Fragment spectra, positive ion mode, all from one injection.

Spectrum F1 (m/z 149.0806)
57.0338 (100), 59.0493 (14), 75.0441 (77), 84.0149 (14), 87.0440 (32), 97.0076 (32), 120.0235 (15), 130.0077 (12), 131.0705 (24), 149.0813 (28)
Fragment formulas: 131.0705 C6H11O3+, 87.0440 C4H7O2+, 75.0441 C3H7O2+, 59.0493 C3H7O+, 57.0338 C3H5O+. Composition C6H13O4+; not identified further. Confidence 0.99. Observed at 2.6 min.

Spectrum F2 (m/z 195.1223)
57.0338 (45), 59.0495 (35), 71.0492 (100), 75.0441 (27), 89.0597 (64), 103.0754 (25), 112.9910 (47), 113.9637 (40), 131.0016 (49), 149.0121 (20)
Fragment formulas: 89.0597 C4H9O2+, 71.0492 C4H7O+, 59.0495 C3H7O+, 57.0338 C3H5O+. Ion C8H19O5+, likely [M+H]+ of C8H18O5; structure open. Confidence 0.97. Observed at 2.4 min.
Structure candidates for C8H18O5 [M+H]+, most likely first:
3-(2,3-dimethoxypropoxy)propane-1,2-diol, COCC(COCC(O)CO)OC, p=14%
3-(3-hydroxy-2-methoxypropoxy)-2-methoxypropan-1-ol, COC(CO)COCC(CO)OC, p=5%
1-(2-hydroxy-3-methoxypropoxy)-3-methoxypropan-2-ol, COCC(O)COCC(O)COC, p=4%
2-(1-hydroxy-3-methoxypropan-2-yl)oxy-3-methoxypropan-1-ol, COCC(CO)OC(CO)COC, p=3%
3-(1,3-dimethoxypropan-2-yloxy)propane-1,2-diol, COCC(COC)OCC(O)CO, p=3%
other, p=71%

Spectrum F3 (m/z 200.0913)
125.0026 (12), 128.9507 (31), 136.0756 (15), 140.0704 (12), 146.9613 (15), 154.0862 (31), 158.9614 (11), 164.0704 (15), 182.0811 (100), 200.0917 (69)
Fragments: 182.0811 C9H12NO3+, 164.0704 C9H10NO2+, 154.0862 C8H12NO2+. Composition C9H14NO4+; not identified further. Confidence 0.96. Observed at 2.4 min.

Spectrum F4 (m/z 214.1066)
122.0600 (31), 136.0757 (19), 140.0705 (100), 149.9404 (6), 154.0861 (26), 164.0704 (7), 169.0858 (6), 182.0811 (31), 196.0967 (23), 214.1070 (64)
Fragment formulas: 140.0705 C7H10NO2+, 122.0600 C7H8NO+. Composition C10H16NO4+; not identified further. Confidence 1.00. Observed at 2.7 min.

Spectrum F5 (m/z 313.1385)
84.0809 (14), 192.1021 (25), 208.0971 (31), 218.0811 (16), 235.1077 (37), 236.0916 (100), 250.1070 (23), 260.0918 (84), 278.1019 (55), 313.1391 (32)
Fragments: 260.0918 C14H14NO4+, 236.0916 C12H14NO4+. Composition C14H21N2O6+; not identified further. Confidence 0.94. Observed at 2.6 min.

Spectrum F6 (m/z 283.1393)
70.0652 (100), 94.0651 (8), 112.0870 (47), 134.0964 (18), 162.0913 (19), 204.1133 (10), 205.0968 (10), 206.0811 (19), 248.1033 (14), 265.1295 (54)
Peaks explained: 265.1295 C12H17N4O3+, 112.0870 C5H10N3+, 70.0652 C4H8N+. Ion C12H19N4O4+, likely [M+H]+ of C12H18N4O4; structure open. Likely class: Carboxylic acids and derivatives. Confidence 0.93. Observed at 2.0 min.
Structure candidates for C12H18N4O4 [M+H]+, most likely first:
N=C(N)NCCCC(C(=O)O)n1c(C=O)ccc1CO (in silico), p=13%
NC(N)=NCCCC(N=Cc1ccc(CO)o1)C(=O)O, p=9%
other, p=78%

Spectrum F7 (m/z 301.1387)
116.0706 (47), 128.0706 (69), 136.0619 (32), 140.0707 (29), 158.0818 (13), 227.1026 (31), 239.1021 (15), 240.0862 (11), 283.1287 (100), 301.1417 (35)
Fragment formulas: 283.1287 C13H19N2O5+, 227.1026 C10H15N2O4+, 128.0706 C6H10NO2+, 116.0706 C5H10NO2+. Ion C13H21N2O6+, likely [M+H]+ of C13H20N2O6; structure open. Likely class: Carboxylic acids and derivatives. Confidence 0.74. Observed at 2.2 min.
Structure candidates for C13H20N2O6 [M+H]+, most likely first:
O=C(O)C1CCCN1C(=O)C1CCC(=O)N1CC(O)CO (in silico), p=12%
other, p=88%

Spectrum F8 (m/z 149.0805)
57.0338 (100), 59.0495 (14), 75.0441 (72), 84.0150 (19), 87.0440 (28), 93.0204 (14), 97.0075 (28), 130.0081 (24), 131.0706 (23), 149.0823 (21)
Assigned ions: 131.0706 C6H11O3+, 87.0440 C4H7O2+, 75.0441 C3H7O2+, 57.0338 C3H5O+. Composition C6H13O4+; not identified further. Confidence 0.99. Observed at 2.8 min.

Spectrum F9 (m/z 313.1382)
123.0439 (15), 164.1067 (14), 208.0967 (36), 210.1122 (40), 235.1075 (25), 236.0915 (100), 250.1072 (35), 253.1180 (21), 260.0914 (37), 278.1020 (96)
Fragment formulas: 278.1020 C14H16NO5+, 260.0914 C14H14NO4+, 250.1072 C13H16NO4+, 236.0915 C12H14NO4+, 210.1122 C11H16NO3+, 208.0967 C11H14NO3+. Ion formula probably C14H21N2O6+. Confidence 0.75. Observed at 3.0 min.

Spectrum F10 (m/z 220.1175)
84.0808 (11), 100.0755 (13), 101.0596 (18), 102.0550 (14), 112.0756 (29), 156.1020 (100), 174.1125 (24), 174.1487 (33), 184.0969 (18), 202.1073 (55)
Peaks explained: 202.1073 C9H16NO4+, 184.0969 C9H14NO3+, 174.1125 C8H16NO3+, 156.1020 C8H14NO2+, 112.0756 C6H10NO+, 101.0596 C5H9O2+. Ion C9H18NO5+, likely [M+H]+ of C9H17NO5; structure open. Likely class: Carboxylic acids and derivatives. Confidence 1.00. Observed at 2.2 min.

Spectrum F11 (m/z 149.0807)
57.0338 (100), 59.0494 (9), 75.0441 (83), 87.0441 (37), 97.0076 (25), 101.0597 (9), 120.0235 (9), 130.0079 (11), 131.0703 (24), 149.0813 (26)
Assigned ions: 75.0441 C3H7O2+, 57.0338 C3H5O+. Composition C6H13O4+; not identified further. Confidence 0.99. Observed at 2.3 min.

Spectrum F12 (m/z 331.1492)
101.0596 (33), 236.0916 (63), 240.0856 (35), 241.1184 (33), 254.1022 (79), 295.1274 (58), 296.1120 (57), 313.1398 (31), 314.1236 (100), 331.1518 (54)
Fragment formulas: 314.1236 C14H20NO7+, 254.1022 C12H16NO5+. Composition C14H23N2O7+; not identified further. Confidence 0.97. Observed at 2.1 min.

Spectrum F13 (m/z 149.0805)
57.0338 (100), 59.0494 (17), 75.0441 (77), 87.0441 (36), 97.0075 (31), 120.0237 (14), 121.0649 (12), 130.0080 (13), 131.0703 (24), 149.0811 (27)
Peaks explained: 131.0703 C6H11O3+, 87.0441 C4H7O2+, 75.0441 C3H7O2+, 59.0494 C3H7O+, 57.0338 C3H5O+. Composition C6H13O4+; not identified further. Confidence 0.99. Observed at 2.7 min.

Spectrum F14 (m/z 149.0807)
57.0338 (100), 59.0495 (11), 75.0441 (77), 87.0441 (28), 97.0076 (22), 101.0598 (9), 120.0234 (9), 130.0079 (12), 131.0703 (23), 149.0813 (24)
Fragment formulas: 131.0703 C6H11O3+, 101.0598 C5H9O2+, 87.0441 C4H7O2+, 75.0441 C3H7O2+, 59.0495 C3H7O+, 57.0338 C3H5O+. Composition C6H13O4+; not identified further. Confidence 0.99. Observed at 2.4 min.

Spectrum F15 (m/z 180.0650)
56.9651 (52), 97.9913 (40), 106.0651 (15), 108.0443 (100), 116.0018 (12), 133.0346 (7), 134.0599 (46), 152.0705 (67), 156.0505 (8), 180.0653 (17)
Assigned ions: 152.0705 C8H10NO2+, 134.0599 C8H8NO+, 108.0443 C6H6NO+. Composition C9H10NO3+; not identified further. Confidence 0.93. Observed at 2.9 min.

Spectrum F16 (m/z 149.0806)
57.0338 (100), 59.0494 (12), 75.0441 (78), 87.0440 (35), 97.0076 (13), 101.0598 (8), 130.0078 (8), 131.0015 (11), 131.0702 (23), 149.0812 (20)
Main product ions: 75.0441 C3H7O2+, 57.0338 C3H5O+. Composition C6H13O4+; not identified further. Confidence 0.99. Observed at 2.1 min.

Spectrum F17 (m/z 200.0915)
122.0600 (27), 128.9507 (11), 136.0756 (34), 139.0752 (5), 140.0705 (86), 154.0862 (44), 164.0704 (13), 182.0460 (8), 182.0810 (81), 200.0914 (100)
Peaks explained: 182.0810 C9H12NO3+, 154.0862 C8H12NO2+, 140.0705 C7H10NO2+. Composition C9H14NO4+; not identified further. Confidence 1.00. Observed at 2.3 min.

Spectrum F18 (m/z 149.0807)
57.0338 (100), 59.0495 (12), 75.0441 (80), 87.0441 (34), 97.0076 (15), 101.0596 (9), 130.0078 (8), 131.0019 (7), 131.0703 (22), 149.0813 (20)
Peaks explained: 131.0703 C6H11O3+, 101.0596 C5H9O2+, 87.0441 C4H7O2+, 75.0441 C3H7O2+, 59.0495 C3H7O+, 57.0338 C3H5O+. Composition C6H13O4+; not identified further. Confidence 0.99. Observed at 2.1 min.

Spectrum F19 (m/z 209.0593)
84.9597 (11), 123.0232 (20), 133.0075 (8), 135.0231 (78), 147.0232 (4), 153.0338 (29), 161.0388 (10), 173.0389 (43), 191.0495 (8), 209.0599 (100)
Formula only (level 4): ion C14H9O2+; adduct uncertain. Observed at 2.7 min.

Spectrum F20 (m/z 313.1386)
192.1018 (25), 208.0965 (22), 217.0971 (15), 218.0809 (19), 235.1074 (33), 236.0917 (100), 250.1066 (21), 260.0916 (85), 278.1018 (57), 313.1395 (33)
Assigned ions: 278.1018 C14H16NO5+, 260.0916 C14H14NO4+, 236.0917 C12H14NO4+, 235.1074 C12H15N2O3+. Composition C14H21N2O6+; not identified further. Confidence 0.94. Observed at 2.3 min.

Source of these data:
Source: Equus quagga boehmi
Instrument: Q Exactive
Preparation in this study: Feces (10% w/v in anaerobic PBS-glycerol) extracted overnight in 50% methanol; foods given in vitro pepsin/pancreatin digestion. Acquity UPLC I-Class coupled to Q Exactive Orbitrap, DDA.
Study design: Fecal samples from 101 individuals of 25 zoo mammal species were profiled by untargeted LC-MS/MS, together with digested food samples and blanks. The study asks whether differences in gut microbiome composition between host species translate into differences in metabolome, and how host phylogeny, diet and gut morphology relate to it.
Method: LC-MS/MS, Q Exactive, DDA
Extract: 50% methanol
Material: feces
Project: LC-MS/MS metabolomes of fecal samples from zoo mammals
